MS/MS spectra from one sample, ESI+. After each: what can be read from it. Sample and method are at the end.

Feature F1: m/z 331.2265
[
#1 Mz 81.0701 Int 16 [C6H9+]
#2 Mz 93.0700 Int 14 [C7H9+]
#3 Mz 95.0856 Int 15 [C7H11+]
#4 Mz 105.0700 Int 9 [C8H9+]
#5 Mz 107.0856 Int 20 [C8H11+]
#6 Mz 109.1013 Int 9 [C8H13+]
#7 Mz 119.0856 Int 9 [C9H11+]
#8 Mz 121.1012 Int 10 [C9H13+]
#9 Mz 123.0806 Int 7 [C8H11O+]
#10 Mz 131.0856 Int 9 [C10H11+]
#11 Mz 133.1012 Int 15 [C10H13+]
#12 Mz 135.0805 Int 7 [C9H11O+]
#13 Mz 135.1169 Int 9 [C10H15+]
#14 Mz 143.0858 Int 7 [C11H11+]
#15 Mz 145.1013 Int 13 [C11H13+]
#16 Mz 147.1169 Int 23 [C11H15+]
#17 Mz 157.1014 Int 9 [C12H13+]
#18 Mz 159.1170 Int 12 [C12H15+]
#19 Mz 161.1325 Int 8 [C12H17+]
#20 Mz 171.1169 Int 9 [C13H15+]
#21 Mz 173.1325 Int 15 [C13H17+]
#22 Mz 185.1325 Int 11 [C14H17+]
#23 Mz 187.1482 Int 7 [C14H19+]
#24 Mz 193.1224 Int 15 [C12H17O2+]
#25 Mz 209.1327 Int 60
#26 Mz 211.1483 Int 7 [C16H19+]
#27 Mz 239.1796 Int 11 [C18H23+ loss of C3H8O3]
#28 Mz 251.1795 Int 98 [C19H23+ loss of C2H8O3]
#29 Mz 267.1742 Int 9 [C19H23O+ loss of C2H8O2]
#30 Mz 285.1848 Int 34 [C19H25O2+ loss of C2H6O]
#31 Mz 286.1883 Int 8
#32 Mz 295.2049 Int 13 [C21H27O+ loss of 2 H2O]
#33 Mz 297.1844 Int 79 [C20H25O2+ loss of CH6O]
#34 Mz 313.1787 Int 8
#35 Mz 313.2157 Int 11 [C21H29O2+ loss of H2O]
#36 Mz 331.2264 Int 100 [precursor]
]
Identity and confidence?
The ion is C21H31O3+. (p = 1.00). Retention 231 s.

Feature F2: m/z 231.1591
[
#1 Mz 55.0547 Int 8 [C4H7+]
#2 Mz 57.0704 Int 7 [C4H9+]
#3 Mz 67.0546 Int 13 [C5H7+]
#4 Mz 69.0703 Int 25 [C5H9+]
#5 Mz 71.0495 Int 6 [C4H7O+]
#6 Mz 71.0859 Int 6 [C5H11+]
#7 Mz 79.0545 Int 4 [C6H7+]
#8 Mz 81.0701 Int 25 [C6H9+]
#9 Mz 83.0493 Int 4
#10 Mz 83.0857 Int 34 [C6H11+]
#11 Mz 85.0649 Int 5 [C5H9O+]
#12 Mz 93.0700 Int 24 [C7H9+]
#13 Mz 95.0856 Int 16 [C7H11+]
#14 Mz 97.0649 Int 19 [C6H9O+]
#15 Mz 97.1012 Int 7 [C7H13+]
#16 Mz 99.0805 Int 3
#17 Mz 101.0598 Int 3
#18 Mz 107.0856 Int 19 [C8H11+]
#19 Mz 109.1013 Int 12 [C8H13+]
#20 Mz 111.0805 Int 17 [C7H11O+]
#21 Mz 115.0754 Int 5 [C6H11O2+]
#22 Mz 121.1012 Int 15 [C9H13+]
#23 Mz 123.1169 Int 4 [C9H15+]
#24 Mz 125.0962 Int 6 [C8H13O+]
#25 Mz 125.1325 Int 4
#26 Mz 133.1012 Int 4
#27 Mz 135.1169 Int 10 [C10H15+ loss of C2H8O4]
#28 Mz 149.1326 Int 100 [C11H17+ loss of CH6O4]
#29 Mz 150.1359 Int 14
#30 Mz 159.1170 Int 18 [C12H15+ loss of H8O4]
#31 Mz 167.1432 Int 49 [C11H19O+ loss of CH2O2 + H2O]
#32 Mz 168.1467 Int 6
#33 Mz 177.1275 Int 10 [C12H17O+ loss of 3 H2O]
#34 Mz 195.1380 Int 8 [C12H19O2+ loss of 2 H2O]
#35 Mz 213.1485 Int 9 [C12H21O3+ loss of H2O]
#36 Mz 231.1591 Int 66 [precursor]
]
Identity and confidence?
The ion is C12H23O4+. Likely class: Fatty Acyls. (p = 1.00). Retention 236 s.

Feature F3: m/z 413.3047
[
#1 Mz 67.0546 Int 9 [C5H7+]
#2 Mz 81.0701 Int 25 [C6H9+]
#3 Mz 83.0857 Int 9 [C6H11+]
#4 Mz 93.0699 Int 14 [C7H9+]
#5 Mz 95.0856 Int 18 [C7H11+]
#6 Mz 105.0700 Int 11 [C8H9+]
#7 Mz 107.0857 Int 19 [C8H11+]
#8 Mz 109.1013 Int 17 [C8H13+]
#9 Mz 119.0855 Int 14 [C9H11+]
#10 Mz 121.1012 Int 13 [C9H13+]
#11 Mz 131.0858 Int 11 [C10H11+]
#12 Mz 133.1013 Int 14 [C10H13+]
#13 Mz 135.1169 Int 12 [C10H15+]
#14 Mz 145.1013 Int 15 [C11H13+]
#15 Mz 147.1168 Int 19 [C11H15+]
#16 Mz 149.1326 Int 9 [C11H17+]
#17 Mz 157.1015 Int 12 [C12H13+]
#18 Mz 159.1170 Int 24 [C12H15+]
#19 Mz 161.1324 Int 15 [C12H17+]
#20 Mz 171.1171 Int 14 [C13H15+]
#21 Mz 173.1331 Int 10 [C13H17+]
#22 Mz 185.1329 Int 8 [C14H17+]
#23 Mz 187.1485 Int 8 [C14H19+]
#24 Mz 199.1483 Int 13 [C15H19+]
#25 Mz 213.1638 Int 13 [C16H21+]
#26 Mz 253.1943 Int 8 [C19H25+]
#27 Mz 323.2365 Int 9 [C23H31O+ loss of C4H10O2]
#28 Mz 341.2478 Int 100 [C23H33O2+ loss of C4H8O]
#29 Mz 342.2511 Int 31
#30 Mz 349.1437 Int 13
#31 Mz 359.2585 Int 32 [C23H35O3+ loss of C4H6]
#32 Mz 360.2611 Int 14
#33 Mz 373.1980 Int 27
#34 Mz 395.2955 Int 26 [C27H39O2+ loss of H2O]
#35 Mz 396.2972 Int 8
#36 Mz 413.3090 Int 27 [precursor]
]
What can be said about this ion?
The ion is C27H41O3+. Likely class: Steroids and steroid derivatives. (p = 1.00). Retention 237 s.
Structure candidates for C27H44O5 [M+H-2H2O]+, most likely first: CC(=CCCC(C)C1CCC2C3C(O)CC4CC(O)CCC4(C)C3CC(O)C12C)C(=O)O, p=12%; other, p=88%

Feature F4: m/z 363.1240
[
#1 Mz 57.0703 Int 1
#2 Mz 99.0442 Int 2 [C5H7O2+]
#3 Mz 102.9826 Int 1 [CH4NaO2S+]
#4 Mz 133.1012 Int 1 [C10H13+]
#5 Mz 149.0234 Int 1
#6 Mz 167.0704 Int 1
#7 Mz 199.1114 Int 1
#8 Mz 215.1435 Int 2 [C15H19O+]
#9 Mz 227.1071 Int 1
#10 Mz 237.1647 Int 2
#11 Mz 243.1380 Int 5
#12 Mz 244.1416 Int 1
#13 Mz 261.1484 Int 9 [C16H21O3+]
#14 Mz 262.1519 Int 2
#15 Mz 283.1303 Int 20 [C16H20NaO3+ loss of CH4O2S]
#16 Mz 283.1684 Int 6 [C17H24NaO2+ loss of SO3]
#17 Mz 284.1339 Int 4
#18 Mz 329.1744 Int 2
#19 Mz 363.1241 Int 100 [precursor]
]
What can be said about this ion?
Ion C17H24NaO5S+, likely [M+Na]+ of C17H24O5S; structure open. This ion alone may not settle the call. (p = 0.90). Retention 229 s.

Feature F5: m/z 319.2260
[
#1 Mz 67.0547 Int 9 [C5H7+]
#2 Mz 69.0703 Int 10 [C5H9+]
#3 Mz 81.0701 Int 17 [C6H9+]
#4 Mz 93.0699 Int 13 [C7H9+]
#5 Mz 95.0856 Int 23 [C7H11+]
#6 Mz 105.0699 Int 13 [C8H9+]
#7 Mz 107.0855 Int 19 [C8H11+]
#8 Mz 109.1013 Int 39 [C8H13+]
#9 Mz 119.0857 Int 12 [C9H11+]
#10 Mz 121.1013 Int 21 [C9H13+]
#11 Mz 123.1169 Int 28 [C9H15+]
#12 Mz 131.0857 Int 12 [C10H11+]
#13 Mz 133.1013 Int 23 [C10H13+]
#14 Mz 135.1170 Int 12 [C10H15+]
#15 Mz 145.1014 Int 13 [C11H13+]
#16 Mz 147.1170 Int 31 [C11H15+]
#17 Mz 149.0962 Int 9 [C10H13O+]
#18 Mz 149.1328 Int 9 [C11H17+]
#19 Mz 151.1119 Int 17 [C10H15O+]
#20 Mz 159.1171 Int 17 [C12H15+]
#21 Mz 161.1326 Int 10 [C12H17+]
#22 Mz 171.1167 Int 10 [C13H15+]
#23 Mz 173.1327 Int 16 [C13H17+]
#24 Mz 185.1327 Int 9 [C14H17+]
#25 Mz 193.1223 Int 18 [C12H17O2+]
#26 Mz 199.1484 Int 20 [C15H19+]
#27 Mz 203.1796 Int 24 [C15H23+]
#28 Mz 213.1640 Int 9 [C16H21+]
#29 Mz 255.2108 Int 64 [C19H27+ loss of CH2O2 + H2O]
#30 Mz 256.2140 Int 15
#31 Mz 263.1622 Int 9
#32 Mz 273.2211 Int 100 [C19H29O+ loss of CH2O2]
#33 Mz 274.2245 Int 25
#34 Mz 301.2156 Int 54 [C20H29O2+ loss of H2O]
#35 Mz 302.2187 Int 11
#36 Mz 319.2286 Int 44 [precursor]
]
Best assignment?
The ion is C20H31O3+. Likely class: Prenol lipids. (p = 1.00). Retention 233 s.

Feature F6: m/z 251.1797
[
#1 Mz 59.0492 Int 2
#2 Mz 81.0702 Int 3 [C6H9+]
#3 Mz 93.0695 Int 2
#4 Mz 95.0852 Int 2
#5 Mz 107.0851 Int 2
#6 Mz 109.1015 Int 2
#7 Mz 121.1014 Int 2
#8 Mz 131.0853 Int 1
#9 Mz 145.1015 Int 2
#10 Mz 153.0697 Int 2
#11 Mz 167.0857 Int 18 [C13H11+ loss of C6H12]
#12 Mz 168.0892 Int 2
#13 Mz 169.1013 Int 1
#14 Mz 179.0857 Int 1
#15 Mz 180.0927 Int 2
#16 Mz 181.1014 Int 4 [C14H13+ loss of C5H10]
#17 Mz 187.1482 Int 2
#18 Mz 193.1011 Int 2
#19 Mz 194.1086 Int 2
#20 Mz 195.1172 Int 2
#21 Mz 205.1590 Int 2
#22 Mz 208.1250 Int 6
#23 Mz 209.1328 Int 70 [C16H17+ loss of C3H6]
#24 Mz 210.1361 Int 13
#25 Mz 233.1541 Int 2
#26 Mz 251.1801 Int 100 [precursor]
]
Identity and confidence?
The ion is C19H23+. (p = 1.00). Retention 233 s.

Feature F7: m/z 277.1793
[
#1 Mz 81.0700 Int 5 [C6H9+]
#2 Mz 93.0700 Int 3 [C7H9+]
#3 Mz 95.0855 Int 6 [C7H11+]
#4 Mz 97.0649 Int 10 [C6H9O+]
#5 Mz 107.0492 Int 3 [C7H7O+]
#6 Mz 107.0855 Int 3 [C8H11+]
#7 Mz 109.0649 Int 24 [C7H9O+]
#8 Mz 109.1012 Int 4 [C8H13+]
#9 Mz 111.0805 Int 6 [C7H11O+]
#10 Mz 119.0856 Int 2
#11 Mz 121.0648 Int 5 [C8H9O+]
#12 Mz 121.1012 Int 28 [C9H13+]
#13 Mz 122.1046 Int 3
#14 Mz 123.0804 Int 46 [C8H11O+]
#15 Mz 123.1166 Int 2 [C9H15+]
#16 Mz 124.0839 Int 4
#17 Mz 131.0856 Int 4 [C10H11+]
#18 Mz 135.1169 Int 3 [C10H15+]
#19 Mz 139.1118 Int 11 [C9H15O+]
#20 Mz 147.0805 Int 3 [C10H11O+]
#21 Mz 147.1167 Int 3 [C11H15+]
#22 Mz 149.0962 Int 5 [C10H13O+]
#23 Mz 157.1013 Int 4 [C12H13+]
#24 Mz 161.1326 Int 3 [C12H17+]
#25 Mz 165.0911 Int 2
#26 Mz 167.1067 Int 6 [C10H15O2+]
#27 Mz 173.1326 Int 9 [C13H17+]
#28 Mz 203.1432 Int 3 [C14H19O+ loss of C3H6O2]
#29 Mz 213.1638 Int 21 [C16H21+ loss of CH2O2 + H2O]
#30 Mz 214.1671 Int 4
#31 Mz 231.1373 Int 3 [C15H19O2+ loss of C2H6O]
#32 Mz 231.1744 Int 56 [C16H23O+ loss of CH2O2]
#33 Mz 232.1779 Int 11
#34 Mz 259.1690 Int 4 [C17H23O2+ loss of H2O]
#35 Mz 261.1484 Int 5 [C16H21O3+ loss of CH4]
#36 Mz 277.1794 Int 100 [precursor]
]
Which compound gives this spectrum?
The ion is C17H25O3+. (p = 1.00). Retention 237 s.

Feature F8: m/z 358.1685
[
#1 Mz 99.0441 Int 7 [C5H7O2+]
#2 Mz 133.1013 Int 2
#3 Mz 148.0884 Int 2
#4 Mz 199.1117 Int 4
#5 Mz 215.1434 Int 5 [C15H19O+]
#6 Mz 227.0739 Int 19 [C11H15O3S+]
#7 Mz 228.0769 Int 3
#8 Mz 243.1381 Int 70 [C16H19O2+]
#9 Mz 244.1414 Int 14
#10 Mz 261.1485 Int 100 [C16H21O3+ loss of CH7NO2S]
#11 Mz 262.1518 Int 19
#12 Mz 323.1310 Int 8 [C17H23O4S+ loss of H2O + NH3]
#13 Mz 341.1421 Int 31 [C17H25O5S+ loss of NH3]
#14 Mz 342.1454 Int 7
]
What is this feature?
Ion C17H28NO5S+, likely [M+NH4]+ of C17H24O5S; structure open. (p = 0.97). Retention 229 s.

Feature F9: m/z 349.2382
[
#1 Mz 67.0546 Int 25 [C5H7+]
#2 Mz 81.0701 Int 46 [C6H9+]
#3 Mz 93.0700 Int 35 [C7H9+]
#4 Mz 95.0856 Int 42 [C7H11+]
#5 Mz 105.0700 Int 33 [C8H9+]
#6 Mz 107.0856 Int 49 [C8H11+]
#7 Mz 109.1013 Int 50 [C8H13+]
#8 Mz 119.0856 Int 33 [C9H11+]
#9 Mz 121.1013 Int 65 [C9H13+]
#10 Mz 131.0856 Int 31 [C10H11+]
#11 Mz 133.1013 Int 53 [C10H13+]
#12 Mz 135.1169 Int 74 [C10H15+]
#13 Mz 145.1014 Int 51 [C11H13+]
#14 Mz 147.1169 Int 72 [C11H15+]
#15 Mz 155.1068 Int 22 [C9H15O2+]
#16 Mz 159.1171 Int 50 [C12H15+]
#17 Mz 161.1326 Int 32 [C12H17+]
#18 Mz 171.1169 Int 48 [C13H15+]
#19 Mz 173.1173 Int 49 [C9H17O3+]
#20 Mz 173.1327 Int 45 [C13H17+]
#21 Mz 185.1324 Int 23 [C14H17+]
#22 Mz 251.1795 Int 46 [C19H23+ loss of C2H10O4]
#23 Mz 253.1952 Int 26 [C19H25+ loss of C2H8O4]
#24 Mz 255.2108 Int 81 [C19H27+ loss of C2H6O4]
#25 Mz 257.1900 Int 52 [C18H25O+ loss of C3H8O3]
#26 Mz 269.1900 Int 100 [C19H25O+ loss of C2H8O3]
#27 Mz 271.2055 Int 29 [C19H27O+ loss of C2H6O3]
#28 Mz 283.2053 Int 25 [C20H27O+ loss of CH6O3]
#29 Mz 285.1849 Int 31 [C19H25O2+ loss of C2H8O2]
#30 Mz 295.2045 Int 79 [C21H27O+ loss of 3 H2O]
#31 Mz 301.2160 Int 39 [C20H29O2+ loss of CH4O2]
#32 Mz 313.2154 Int 80 [C21H29O2+ loss of 2 H2O]
#33 Mz 315.1955 Int 58 [C20H27O3+ loss of CH6O]
#34 Mz 331.1898 Int 27
#35 Mz 331.2272 Int 33 [C21H31O3+ loss of H2O]
#36 Mz 349.2385 Int 23 [precursor]
]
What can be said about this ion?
The ion is C21H33O4+. (p = 1.00). Retention 229 s.

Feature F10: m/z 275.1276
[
#1 Mz 69.0703 Int 2 [C5H9+]
#2 Mz 79.0544 Int 1 [C6H7+]
#3 Mz 81.0701 Int 3 [C6H9+]
#4 Mz 93.0701 Int 1 [C7H9+]
#5 Mz 95.0492 Int 1 [C6H7O+]
#6 Mz 95.0856 Int 17 [C7H11+]
#7 Mz 96.0889 Int 1
#8 Mz 97.0648 Int 2 [C6H9O+]
#9 Mz 105.0699 Int 3 [C8H9+]
#10 Mz 107.0856 Int 6 [C8H11+]
#11 Mz 109.1013 Int 3 [C8H13+]
#12 Mz 119.0857 Int 1 [C9H11+]
#13 Mz 121.1013 Int 13 [C9H13+]
#14 Mz 122.1047 Int 1
#15 Mz 133.0648 Int 11 [C9H9O+]
#16 Mz 133.1009 Int 1 [C10H13+]
#17 Mz 134.0717 Int 1
#18 Mz 139.1117 Int 2 [C9H15O+]
#19 Mz 147.1166 Int 1 [C11H15+]
#20 Mz 149.0600 Int 1 [C9H9O2+]
#21 Mz 151.0755 Int 9 [C9H11O2+]
#22 Mz 159.1170 Int 2 [C12H15+]
#23 Mz 161.0598 Int 4 [C10H9O2+]
#24 Mz 162.0676 Int 6 [C10H10O2+•]
#25 Mz 167.1069 Int 2 [C10H15O2+]
#26 Mz 173.1326 Int 2 [C13H17+]
#27 Mz 179.0704 Int 11 [C10H11O3+ loss of C6H8O]
#28 Mz 180.0738 Int 1
#29 Mz 187.1116 Int 1 [C13H15O+ loss of C3H4O3]
#30 Mz 201.1273 Int 1 [C14H17O+ loss of C2H2O3]
#31 Mz 229.1228 Int 1 [C15H17O2+ loss of CH2O2]
#32 Mz 229.1952 Int 6
#33 Mz 230.1986 Int 1
#34 Mz 257.1174 Int 4 [C16H17O3+ loss of H2O]
#35 Mz 257.1901 Int 1
#36 Mz 275.1277 Int 100 [precursor]
]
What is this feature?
The ion is C16H19O4+. (p = 1.00). Retention 230 s.

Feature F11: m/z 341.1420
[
#1 Mz 93.0699 Int 2
#2 Mz 95.0856 Int 2
#3 Mz 99.0441 Int 12 [C5H7O2+]
#4 Mz 101.0598 Int 3
#5 Mz 119.0854 Int 2
#6 Mz 131.0857 Int 2
#7 Mz 133.1013 Int 5 [C10H13+]
#8 Mz 137.0596 Int 2
#9 Mz 147.0805 Int 4 [C10H11O+]
#10 Mz 148.0885 Int 6
#11 Mz 155.0856 Int 3
#12 Mz 161.0962 Int 3
#13 Mz 163.0756 Int 3
#14 Mz 173.0963 Int 2
#15 Mz 180.1020 Int 2
#16 Mz 183.1173 Int 3
#17 Mz 187.1121 Int 3
#18 Mz 197.1330 Int 2
#19 Mz 199.1119 Int 11 [C14H15O+]
#20 Mz 201.1276 Int 4
#21 Mz 215.1432 Int 10 [C15H19O+]
#22 Mz 216.1471 Int 2
#23 Mz 225.1281 Int 4
#24 Mz 227.0738 Int 27 [C11H15O3S+]
#25 Mz 228.0771 Int 4
#26 Mz 243.1381 Int 98 [C16H19O2+ loss of CH6O3S]
#27 Mz 244.1414 Int 20
#28 Mz 261.1485 Int 100 [C16H21O3+ loss of CH4O2S]
#29 Mz 262.1519 Int 19
#30 Mz 299.1643 Int 3
#31 Mz 323.1293 Int 2
#32 Mz 341.1405 Int 12 [precursor]
]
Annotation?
The ion is C17H25O5S+. This ion alone may not settle the call. (p = 0.93). Retention 229 s.

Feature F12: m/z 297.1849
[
#1 Mz 67.0546 Int 6 [C5H7+]
#2 Mz 81.0701 Int 8 [C6H9+]
#3 Mz 85.0650 Int 3
#4 Mz 93.0699 Int 3
#5 Mz 95.0493 Int 4 [C6H7O+]
#6 Mz 95.0857 Int 6 [C7H11+]
#7 Mz 107.0857 Int 3
#8 Mz 109.1013 Int 4
#9 Mz 111.0442 Int 10 [C6H7O2+]
#10 Mz 113.0597 Int 7 [C6H9O2+]
#11 Mz 121.1015 Int 3
#12 Mz 123.1170 Int 3
#13 Mz 125.0598 Int 5 [C7H9O2+]
#14 Mz 131.0856 Int 5 [C10H11+]
#15 Mz 133.1014 Int 4 [C10H13+]
#16 Mz 143.0857 Int 5 [C11H11+]
#17 Mz 147.1169 Int 7 [C11H15+]
#18 Mz 159.1171 Int 4 [C12H15+]
#19 Mz 167.0858 Int 8 [C13H11+]
#20 Mz 169.1014 Int 4
#21 Mz 173.1326 Int 19 [C13H17+]
#22 Mz 181.1013 Int 6 [C14H13+]
#23 Mz 183.1171 Int 3
#24 Mz 187.1483 Int 7 [C14H19+]
#25 Mz 195.1170 Int 4
#26 Mz 197.1326 Int 5 [C15H17+]
#27 Mz 207.1167 Int 3
#28 Mz 209.1327 Int 100 [C16H17+ loss of C4H8O2]
#29 Mz 210.1361 Int 18
#30 Mz 211.1486 Int 3
#31 Mz 237.1275 Int 8 [C17H17O+ loss of C3H8O]
#32 Mz 251.1795 Int 84 [C19H23+ loss of CH2O2]
#33 Mz 252.1829 Int 19
#34 Mz 279.1763 Int 4
#35 Mz 279.2312 Int 4
#36 Mz 297.1845 Int 59 [precursor]
]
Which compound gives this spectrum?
The ion is C20H25O2+. (p = 1.00). Retention 233 s.

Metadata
Source: Rattus norvegicus
Mass spectrometer: Q Exactive
Study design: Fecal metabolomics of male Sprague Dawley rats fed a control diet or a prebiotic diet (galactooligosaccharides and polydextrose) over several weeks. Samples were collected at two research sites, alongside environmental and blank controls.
Sample: material: feces
Project: ONR RatStudy
Keywords: Sleep Deprivation
